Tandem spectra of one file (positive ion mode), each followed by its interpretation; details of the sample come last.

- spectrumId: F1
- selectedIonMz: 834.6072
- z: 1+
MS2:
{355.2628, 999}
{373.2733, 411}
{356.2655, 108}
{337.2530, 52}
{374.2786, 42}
The ion is C48H84NO10+. Confidence 0.95. Elutes at 5.7 min.
Peak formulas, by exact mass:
373.2733 C24H37O3+
355.2628 C24H35O2+
337.2530 C24H33O+

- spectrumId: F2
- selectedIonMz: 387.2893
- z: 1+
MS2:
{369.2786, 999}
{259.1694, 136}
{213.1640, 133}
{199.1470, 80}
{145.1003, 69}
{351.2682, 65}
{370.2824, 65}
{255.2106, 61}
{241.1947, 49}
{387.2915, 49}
The ion is C25H39O3+. Confidence 1.00. Elutes at 6.0 min.
Peak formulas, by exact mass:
387.2915 precursor
369.2786 C25H37O2+
351.2682 C25H35O+
259.1694 C17H23O2+
255.2106 C19H27+
241.1947 C18H25+
213.1640 C16H21+
145.1003 C11H13+

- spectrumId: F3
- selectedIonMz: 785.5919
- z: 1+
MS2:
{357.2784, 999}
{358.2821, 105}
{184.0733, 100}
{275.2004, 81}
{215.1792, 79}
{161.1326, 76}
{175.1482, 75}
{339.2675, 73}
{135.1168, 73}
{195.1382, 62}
The ion is C48H81O8+. Confidence 1.00. Elutes at 6.5 min.
Possible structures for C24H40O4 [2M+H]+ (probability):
ChenoDeoxyCholic acid, CC(CCC(=O)O)C1CCC2C3C(O)CC4CC(O)CCC4(C)C3CCC12C, p=0.30
Hyodeoxycholic acid, CC(CCC(=O)O)C1CCC2C3CC(O)C4CC(O)CCC4(C)C3CCC12C, p=0.06
something else, p=0.64
Peak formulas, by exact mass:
357.2784 C24H37O2+
339.2675 C24H35O+
275.2004 C18H27O2+
215.1792 C16H23+
195.1382 C12H19O2+
184.0733 C9H12O4+•
175.1482 C13H19+
161.1326 C12H17+
135.1168 C10H15+

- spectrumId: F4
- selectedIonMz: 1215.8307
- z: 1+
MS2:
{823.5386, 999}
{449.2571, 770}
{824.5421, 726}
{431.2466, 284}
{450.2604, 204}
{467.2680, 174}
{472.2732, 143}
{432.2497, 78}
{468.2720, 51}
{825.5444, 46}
Unknown. Elutes at 6.7 min.

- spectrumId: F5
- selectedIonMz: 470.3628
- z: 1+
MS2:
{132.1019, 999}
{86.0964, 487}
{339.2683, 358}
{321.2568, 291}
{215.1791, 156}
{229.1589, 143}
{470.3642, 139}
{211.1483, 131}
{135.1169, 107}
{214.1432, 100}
The ion is C30H48NO3+. Likely class: Steroids and steroid derivatives. Confidence 1.00. Elutes at 6.8 min.
Peak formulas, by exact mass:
470.3642 precursor
339.2683 C24H35O+
321.2568 C24H33+
229.1589 C16H21O+
215.1791 C16H23+
214.1432 C11H20NO3+
211.1483 C16H19+
135.1169 C10H15+
132.1019 C6H14NO2+
86.0964 C5H12N+

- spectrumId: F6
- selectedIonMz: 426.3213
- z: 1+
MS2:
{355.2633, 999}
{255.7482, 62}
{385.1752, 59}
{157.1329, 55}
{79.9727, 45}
The ion is C24H44NO5+. Confidence 0.94. Elutes at 7.4 min.
Possible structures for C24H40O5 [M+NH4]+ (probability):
1beta,3alpha,7alpha-Trihydroxy-5beta-cholan-24-oic Acid, CC(CCC(=O)O)C1CCC2C3C(O)CC4CC(O)CC(O)C4(C)C3CCC12C, p=0.12
Haemulcholate, CC(C(O)CC(=O)O)C1CCC2C3C(O)CC4CC(O)CCC4(C)C3CCC12C, p=0.06
avicholic acid, CC(CCC(=O)O)C1C(O)CC2C3C(O)CC4CC(O)CCC4(C)C3CCC21C, p=0.04
CC(CCC(=O)O)C1(O)CCC2C3C(O)CC4CC(O)CCC4(C)C3CCC21C, p=0.04
something else, p=0.74
Peak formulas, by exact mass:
355.2633 C24H35O2+

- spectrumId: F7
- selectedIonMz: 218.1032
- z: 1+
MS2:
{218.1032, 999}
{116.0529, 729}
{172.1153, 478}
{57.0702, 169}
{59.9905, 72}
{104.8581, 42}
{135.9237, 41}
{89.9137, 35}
Likely formula C10H19NS2 ([M+H]+, ion C10H20NS2+). Confidence 0.75. Elutes at 9.4 min.
Peak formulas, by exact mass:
218.1032 precursor
172.1153 C9H18NS+
116.0529 C5H10NS+
59.9905 CH2NS+
57.0702 C4H9+

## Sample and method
Organism listed for the study: Mammalia
Acquired on: Q Exactive
Extract: 50% methanol
Material: in vitro digested food
Method: LC-MS/MS, Q Exactive, DDA
Project: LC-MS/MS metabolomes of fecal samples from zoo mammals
Tags: Feces
